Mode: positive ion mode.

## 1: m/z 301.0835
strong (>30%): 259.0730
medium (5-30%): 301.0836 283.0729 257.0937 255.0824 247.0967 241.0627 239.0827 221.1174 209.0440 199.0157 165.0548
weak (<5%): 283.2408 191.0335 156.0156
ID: The ion is C15H18KO4+. This ion alone may not settle the call. It comes off at 13.7 min.
Peak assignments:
- 165.0548 = C9H9O3+
- 199.0157 = C10H8KO2+
- 221.1174 = C13H17O3+ loss of C2HKO
- 239.0827 = C14H16KO+ loss of CH2O3
- 241.0627 = C13H14KO2+ loss of C2H4O2
- 247.0967 = C14H15O4+ loss of CH3K
- 257.0937 = C14H18KO2+ loss of CO2
- 259.0730 = C13H16KO3+ loss of C2H2O
- 283.0729 = C15H16KO3+ loss of H2O
- 301.0836 = C15H18KO4+ (precursor)

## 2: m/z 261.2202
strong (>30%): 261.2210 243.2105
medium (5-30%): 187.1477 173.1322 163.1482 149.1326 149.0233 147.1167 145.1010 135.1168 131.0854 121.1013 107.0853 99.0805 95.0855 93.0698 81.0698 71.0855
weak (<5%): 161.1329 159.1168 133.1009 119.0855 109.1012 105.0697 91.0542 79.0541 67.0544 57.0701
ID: The ion is C18H29O+. Class: Fatty Acyls. It comes off at 13.8 min.
Peak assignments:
- 57.0701 = C4H9+
- 67.0544 = C5H7+
- 71.0855 = C5H11+
- 79.0541 = C6H7+
- 81.0698 = C6H9+
- 91.0542 = C7H7+
- 93.0698 = C7H9+
- 95.0855 = C7H11+
- 99.0805 = C6H11O+
- 105.0697 = C8H9+
- 107.0853 = C8H11+
- 109.1012 = C8H13+
- 119.0855 = C9H11+
- 121.1013 = C9H13+
- 131.0854 = C10H11+
- 133.1009 = C10H13+
- 135.1168 = C10H15+
- 145.1010 = C11H13+
- 147.1167 = C11H15+
- 149.1326 = C11H17+
- 159.1168 = C12H15+
- 161.1329 = C12H17+
- 163.1482 = C12H19+ loss of C6H10O
- 173.1322 = C13H17+ loss of C5H12O
- 187.1477 = C14H19+ loss of C4H10O
- 243.2105 = C18H27+ loss of H2O
- 261.2210 = C18H29O+ (precursor)

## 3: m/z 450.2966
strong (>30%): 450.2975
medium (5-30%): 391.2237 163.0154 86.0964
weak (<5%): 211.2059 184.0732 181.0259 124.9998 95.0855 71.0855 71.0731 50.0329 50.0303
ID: The ion is C22H45NO6P+. Class: Glycerophospholipids. It comes off at 13.6 min.
Peak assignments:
- 86.0964 = C5H12N+
- 124.9998 = C2H6O4P+
- 163.0154 = C5H8O4P+
- 181.0259 = C5H10O5P+
- 184.0732 = C5H15NO4P+
- 211.2059 = C14H27O+
- 391.2237 = C19H36O6P+ loss of C3H9N
- 450.2975 = C22H45NO6P+ (precursor)

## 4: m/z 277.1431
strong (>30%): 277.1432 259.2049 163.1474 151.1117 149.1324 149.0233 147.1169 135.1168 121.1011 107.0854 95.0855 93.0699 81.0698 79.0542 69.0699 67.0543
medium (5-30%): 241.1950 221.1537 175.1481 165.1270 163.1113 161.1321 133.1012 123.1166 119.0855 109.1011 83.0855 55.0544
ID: The ion is C16H21O4+. It comes off at 13.8 min.
Peak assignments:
- 55.0544 = C4H7+
- 67.0543 = C5H7+
- 69.0699 = C5H9+
- 79.0542 = C6H7+
- 81.0698 = C6H9+
- 83.0855 = C6H11+
- 93.0699 = C7H9+
- 95.0855 = C7H11+
- 107.0854 = C8H11+
- 109.1011 = C8H13+
- 119.0855 = C9H11+
- 121.1011 = C9H13+
- 123.1166 = C9H15+
- 133.1012 = C10H13+
- 135.1168 = C10H15+
- 147.1169 = C11H15+
- 149.0233 = C8H5O3+
- 149.1324 = C11H17+
- 151.1117 = C10H15O+
- 161.1321 = C12H17+
- 163.1113 = C11H15O+
- 163.1474 = C12H19+
- 165.1270 = C11H17O+
- 175.1481 = C13H19+
- 221.1537 = C14H21O2+ loss of C2O2
- 277.1432 = C16H21O4+ (precursor)

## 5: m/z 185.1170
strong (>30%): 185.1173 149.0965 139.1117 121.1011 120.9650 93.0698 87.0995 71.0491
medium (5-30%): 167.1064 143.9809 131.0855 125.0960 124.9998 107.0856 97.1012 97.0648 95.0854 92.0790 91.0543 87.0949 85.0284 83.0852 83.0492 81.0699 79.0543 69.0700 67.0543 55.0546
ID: The ion is C10H17O3+. It comes off at 13.9 min.
Peak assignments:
- 55.0546 = C4H7+
- 67.0543 = C5H7+
- 69.0700 = C5H9+
- 71.0491 = C4H7O+
- 79.0543 = C6H7+
- 81.0699 = C6H9+
- 83.0492 = C5H7O+
- 83.0852 = C6H11+
- 85.0284 = C4H5O2+
- 91.0543 = C7H7+ loss of C3H10O3
- 93.0698 = C7H9+ loss of C3H8O3
- 95.0854 = C7H11+ loss of C3H6O3
- 97.0648 = C6H9O+ loss of C4H8O2
- 97.1012 = C7H13+ loss of C3H4O3
- 107.0856 = C8H11+ loss of C2H6O3
- 121.1011 = C9H13+ loss of CH2O2 + H2O
- 125.0960 = C8H13O+ loss of C2H4O2
- 131.0855 = C10H11+ loss of 3 H2O
- 139.1117 = C9H15O+ loss of CH2O2
- 149.0965 = C10H13O+ loss of 2 H2O
- 167.1064 = C10H15O2+ loss of H2O
- 185.1173 = C10H17O3+ (precursor)

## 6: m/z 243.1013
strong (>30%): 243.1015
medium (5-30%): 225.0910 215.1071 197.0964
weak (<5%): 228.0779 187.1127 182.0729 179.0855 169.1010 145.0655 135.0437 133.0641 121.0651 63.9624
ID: C15H15O3+; most likely C15H14O3 as [M+H]+. No structure assigned. It comes off at 14.3 min.
Peak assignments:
- 121.0651 = C8H9O+
- 133.0641 = C9H9O+
- 135.0437 = C8H7O2+
- 145.0655 = C10H9O+ loss of C5H6O2
- 169.1010 = C13H13+ loss of C2H2O3
- 179.0855 = C14H11+ loss of CH2O2 + H2O
- 182.0729 = C13H10O+•
- 187.1127 = C13H15O+ loss of C2O2
- 197.0964 = C14H13O+ loss of CH2O2
- 215.1071 = C14H15O2+ loss of CO
- 225.0910 = C15H13O2+ loss of H2O
- 228.0779 = C14H12O3+•
- 243.1015 = C15H15O3+ (precursor)

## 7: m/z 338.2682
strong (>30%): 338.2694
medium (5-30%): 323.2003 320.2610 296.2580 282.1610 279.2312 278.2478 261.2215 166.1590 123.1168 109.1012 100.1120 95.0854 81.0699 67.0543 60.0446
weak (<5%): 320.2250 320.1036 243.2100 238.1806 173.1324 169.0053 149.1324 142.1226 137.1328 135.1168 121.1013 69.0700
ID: The ion is C20H36NO3+. It comes off at 13.6 min.
Peak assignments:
- 60.0446 = C2H6NO+
- 67.0543 = C5H7+
- 69.0700 = C5H9+
- 81.0699 = C6H9+
- 95.0854 = C7H11+
- 100.1120 = C6H14N+
- 109.1012 = C8H13+
- 121.1013 = C9H13+
- 123.1168 = C9H15+
- 135.1168 = C10H15+
- 137.1328 = C10H17+
- 142.1226 = C8H16NO+
- 149.1324 = C11H17+
- 166.1590 = C11H20N+
- 173.1324 = C13H17+
- 238.1806 = C14H24NO2+
- 243.2100 = C18H27+ loss of C2H9NO3
- 261.2215 = C18H29O+ loss of C2H7NO2
- 278.2478 = C18H32NO+ loss of C2H4O2
- 279.2312 = C18H31O2+ loss of C2H5NO
- 296.2580 = C18H34NO2+ loss of C2H2O
- 338.2694 = C20H36NO3+ (precursor)

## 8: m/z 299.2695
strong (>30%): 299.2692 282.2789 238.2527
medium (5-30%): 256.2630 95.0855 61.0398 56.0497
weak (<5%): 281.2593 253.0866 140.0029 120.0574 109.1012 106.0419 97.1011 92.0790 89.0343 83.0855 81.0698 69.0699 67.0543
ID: The ion is C17H35N2O2+. It comes off at 13.7 min.
Peak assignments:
- 56.0497 = C3H6N+
- 67.0543 = C5H7+
- 81.0698 = C6H9+
- 83.0855 = C6H11+
- 95.0855 = C7H11+
- 97.1011 = C7H13+
- 109.1012 = C8H13+
- 238.2527 = C16H32N+ loss of CH3NO2
- 256.2630 = C16H34NO+ loss of HNCO
- 281.2593 = C17H33N2O+ loss of H2O
- 299.2692 = C17H35N2O2+ (precursor)

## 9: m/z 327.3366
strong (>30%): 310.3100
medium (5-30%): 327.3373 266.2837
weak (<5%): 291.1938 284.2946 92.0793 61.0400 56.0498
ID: C20H43N2O+; most likely C20H42N2O as [M+H]+. No structure assigned. Class: Fatty Acyls. It comes off at 13.8 min.
Peak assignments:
- 266.2837 = C18H36N+ loss of C2H7NO
- 310.3100 = C20H40NO+ loss of NH3
- 327.3373 = C20H43N2O+ (precursor)
Possible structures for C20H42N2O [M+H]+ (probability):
- palmitoylputrescine, CCCCCCCCCCCCCCCC(=O)NCCCCN, p=0.12
- something else, p=0.88

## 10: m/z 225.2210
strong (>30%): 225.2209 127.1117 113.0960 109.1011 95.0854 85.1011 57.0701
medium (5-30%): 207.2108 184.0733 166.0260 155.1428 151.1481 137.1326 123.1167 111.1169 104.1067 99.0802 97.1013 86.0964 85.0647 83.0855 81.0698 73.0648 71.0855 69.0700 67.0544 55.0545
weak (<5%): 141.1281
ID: The ion is C15H29O+. It comes off at 13.9 min.
Peak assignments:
- 55.0545 = C4H7+
- 57.0701 = C4H9+
- 67.0544 = C5H7+
- 69.0700 = C5H9+
- 71.0855 = C5H11+
- 73.0648 = C4H9O+
- 81.0698 = C6H9+
- 83.0855 = C6H11+
- 85.0647 = C5H9O+
- 85.1011 = C6H13+
- 95.0854 = C7H11+
- 97.1013 = C7H13+
- 99.0802 = C6H11O+
- 109.1011 = C8H13+
- 111.1169 = C8H15+
- 113.0960 = C7H13O+
- 123.1167 = C9H15+
- 127.1117 = C8H15O+ loss of C7H14
- 137.1326 = C10H17+ loss of C5H12O
- 151.1481 = C11H19+ loss of C4H10O
- 155.1428 = C10H19O+ loss of C5H10
- 207.2108 = C15H27+ loss of H2O
- 225.2209 = C15H29O+ (precursor)

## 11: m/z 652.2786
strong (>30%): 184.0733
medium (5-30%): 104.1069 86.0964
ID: C31H36F2N9O5+ fits the precursor and fragments; [M+H]+ of C31H35F2N9O5. Structure not assigned. It comes off at 13.6 min.
Peak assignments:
- 86.0964 = C5H12N+
- 104.1069 = C5H14NO+

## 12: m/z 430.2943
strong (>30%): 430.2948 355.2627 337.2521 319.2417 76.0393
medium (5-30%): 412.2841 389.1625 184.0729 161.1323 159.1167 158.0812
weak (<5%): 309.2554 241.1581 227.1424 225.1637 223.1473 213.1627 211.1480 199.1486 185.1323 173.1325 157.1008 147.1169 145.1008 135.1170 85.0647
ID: The ion is C26H40NO4+. Class: Steroids and steroid derivatives. It comes off at 13.5 min.
Peak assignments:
- 76.0393 = C2H6NO2+
- 85.0647 = C5H9O+
- 147.1169 = C11H15+
- 158.0812 = C7H12NO3+
- 159.1167 = C12H15+
- 161.1323 = C12H17+
- 199.1486 = C15H19+
- 319.2417 = C24H31+
- 337.2521 = C24H33O+ loss of C2H7NO3
- 355.2627 = C24H35O2+ loss of C2H5NO2
- 412.2841 = C26H38NO3+ loss of H2O
- 430.2948 = C26H40NO4+ (precursor)

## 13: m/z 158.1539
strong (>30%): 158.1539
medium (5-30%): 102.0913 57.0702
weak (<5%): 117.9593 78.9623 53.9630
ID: C9H20NO+; most likely C9H19NO as [M+H]+. No structure assigned. It comes off at 14.1 min.
Peak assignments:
- 57.0702 = C4H9+
- 102.0913 = C5H12NO+ loss of C4H8
- 158.1539 = C9H20NO+ (precursor)
Possible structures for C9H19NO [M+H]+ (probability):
- N,N-dibutylformamide, CCCCN(C=O)CCCC, p=0.30
- N-tert-butyl-2,2-dimethylpropanamide, CC(C)(C)NC(=O)C(C)(C)C, p=0.06
- N-butyl-N-(2-methylpropyl)formamide, CCCCN(C=O)CC(C)C, p=0.03
- something else, p=0.61

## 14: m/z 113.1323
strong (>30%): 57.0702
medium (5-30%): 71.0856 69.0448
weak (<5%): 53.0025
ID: The ion is C8H17+. It comes off at 14.3 min.
Peak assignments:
- 57.0702 = C4H9+ loss of C4H8
- 71.0856 = C5H11+ loss of C3H6

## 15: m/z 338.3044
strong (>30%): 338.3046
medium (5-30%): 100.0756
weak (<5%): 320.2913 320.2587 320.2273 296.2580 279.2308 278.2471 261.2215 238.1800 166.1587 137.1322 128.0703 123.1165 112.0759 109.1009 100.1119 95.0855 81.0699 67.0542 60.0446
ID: Tentative composition C21H40NO2+. It comes off at 13.8 min.
Peak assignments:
- 60.0446 = C2H6NO+
- 67.0542 = C5H7+
- 81.0699 = C6H9+
- 95.0855 = C7H11+
- 100.0756 = C5H10NO+
- 100.1119 = C6H14N+
- 109.1009 = C8H13+
- 112.0759 = C6H10NO+
- 123.1165 = C9H15+
- 128.0703 = C6H10NO2+
- 137.1322 = C10H17+
- 166.1587 = C11H20N+
- 238.1800 = C14H24NO2+
- 261.2215 = C18H29O+ loss of C3H11NO
- 278.2471 = C18H32NO+ loss of C3H8O
- 279.2308 = C18H31O2+ loss of C3H9N
- 296.2580 = C18H34NO2+ loss of C3H6
- 338.3046 = C21H40NO2+ (precursor)

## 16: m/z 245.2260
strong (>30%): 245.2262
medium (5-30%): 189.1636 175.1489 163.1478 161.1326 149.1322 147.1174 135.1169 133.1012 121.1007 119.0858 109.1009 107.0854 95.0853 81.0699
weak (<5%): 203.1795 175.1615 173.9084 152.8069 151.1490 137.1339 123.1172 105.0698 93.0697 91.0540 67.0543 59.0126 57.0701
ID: The ion is C18H29+. It comes off at 14.9 min.
Peak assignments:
- 57.0701 = C4H9+
- 67.0543 = C5H7+
- 81.0699 = C6H9+
- 91.0540 = C7H7+
- 93.0697 = C7H9+
- 95.0853 = C7H11+
- 105.0698 = C8H9+
- 107.0854 = C8H11+
- 109.1009 = C8H13+
- 119.0858 = C9H11+
- 121.1007 = C9H13+
- 123.1172 = C9H15+
- 133.1012 = C10H13+
- 135.1169 = C10H15+
- 147.1174 = C11H15+ loss of C7H14
- 149.1322 = C11H17+ loss of C7H12
- 151.1490 = C11H19+ loss of C7H10
- 161.1326 = C12H17+ loss of C6H12
- 163.1478 = C12H19+ loss of C6H10
- 175.1489 = C13H19+ loss of C5H10
- 189.1636 = C14H21+ loss of C4H8
- 203.1795 = C15H23+ loss of C3H6
- 245.2262 = C18H29+ (precursor)
Possible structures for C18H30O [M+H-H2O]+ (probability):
- octadeca-7,9,12,15-tetraen-6-ol, CCC=CCC=CCC=CC=CC(O)CCCCC, p=0.44
- octadeca-3,6,10,12-tetraen-9-ol, CCC=CCC=CCC(O)C=CC=CCCCCC, p=0.06
- octadeca-4,6,9,12-tetraen-3-ol, CCCCCC=CCC=CCC=CC=CC(O)CC, p=0.04
- something else, p=0.46

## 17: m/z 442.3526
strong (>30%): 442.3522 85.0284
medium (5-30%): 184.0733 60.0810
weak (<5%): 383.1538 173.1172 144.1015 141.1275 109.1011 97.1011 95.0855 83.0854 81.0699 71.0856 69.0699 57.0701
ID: Level 3: CAR 18:1;O | C25H47NO5 | [M+H]+. The places of the oxygens and of any double bond are not determined. It comes off at 13.6 min.
Peak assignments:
- 60.0810 = C3H10N+
- 69.0699 = C5H9+
- 81.0699 = C6H9+
- 83.0854 = C6H11+
- 85.0284 = C4H5O2+
- 95.0855 = C7H11+
- 97.1011 = C7H13+
- 109.1011 = C8H13+
- 144.1015 = C7H14NO2+
- 184.0733 = C9H12O4+•
- 442.3522 = C25H48NO5+ (precursor)

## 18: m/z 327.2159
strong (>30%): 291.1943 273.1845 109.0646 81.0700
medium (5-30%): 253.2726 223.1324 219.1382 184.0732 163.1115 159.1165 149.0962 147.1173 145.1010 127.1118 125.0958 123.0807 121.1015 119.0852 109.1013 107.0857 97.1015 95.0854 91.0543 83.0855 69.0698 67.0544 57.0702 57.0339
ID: The ion is C18H31O5+. It comes off at 13.7 min.
Peak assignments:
- 57.0339 = C3H5O+
- 57.0702 = C4H9+
- 67.0544 = C5H7+
- 69.0698 = C5H9+
- 81.0700 = C6H9+
- 83.0855 = C6H11+
- 91.0543 = C7H7+
- 95.0854 = C7H11+
- 97.1015 = C7H13+
- 107.0857 = C8H11+
- 109.0646 = C7H9O+
- 109.1013 = C8H13+
- 119.0852 = C9H11+
- 121.1015 = C9H13+
- 123.0807 = C8H11O+
- 125.0958 = C8H13O+
- 127.1118 = C8H15O+
- 145.1010 = C11H13+
- 147.1173 = C11H15+
- 149.0962 = C10H13O+
- 159.1165 = C12H15+
- 163.1115 = C11H15O+
- 184.0732 = C9H12O4+•
- 223.1324 = C13H19O3+
- 273.1845 = C18H25O2+ loss of 3 H2O
- 291.1943 = C18H27O3+ loss of 2 H2O

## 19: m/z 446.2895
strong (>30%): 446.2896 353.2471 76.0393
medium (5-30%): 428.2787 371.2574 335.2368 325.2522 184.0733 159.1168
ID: The ion is C26H40NO5+. It comes off at 13.6 min.
Peak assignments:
- 76.0393 = C2H6NO2+
- 159.1168 = C12H15+
- 184.0733 = C9H12O4+•
- 325.2522 = C23H33O+
- 335.2368 = C24H31O+
- 353.2471 = C24H33O2+ loss of C2H7NO3
- 371.2574 = C24H35O3+ loss of C2H5NO2
- 428.2787 = C26H38NO4+ loss of H2O
- 446.2896 = C26H40NO5+ (precursor)

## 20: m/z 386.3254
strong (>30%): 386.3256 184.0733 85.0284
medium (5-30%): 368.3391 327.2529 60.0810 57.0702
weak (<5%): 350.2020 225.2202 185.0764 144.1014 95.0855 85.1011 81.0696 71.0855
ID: Lipid: CAR 15:0 (C22H43NO4, [M+H]+). Branching and the place of the chain on the backbone are not determined. It comes off at 13.7 min.
Peak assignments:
- 57.0702 = C4H9+
- 60.0810 = C3H10N+
- 85.0284 = C4H5O2+
- 327.2529 = C19H35O4+ loss of C3H9N
- 386.3256 = C22H44NO4+ (precursor)

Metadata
Sample origin: Homo sapiens
Preparation in this study: UHPLC-MS/MS on Vanquish with Q-Exactive Orbitrap, positive polarity, data-dependent MS2 with different intensity/exclusion settings (IE0, IE1, IE2); pooled reference materials.
Method: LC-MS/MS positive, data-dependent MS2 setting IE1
Material: serum (reference material SRM 971)
Study: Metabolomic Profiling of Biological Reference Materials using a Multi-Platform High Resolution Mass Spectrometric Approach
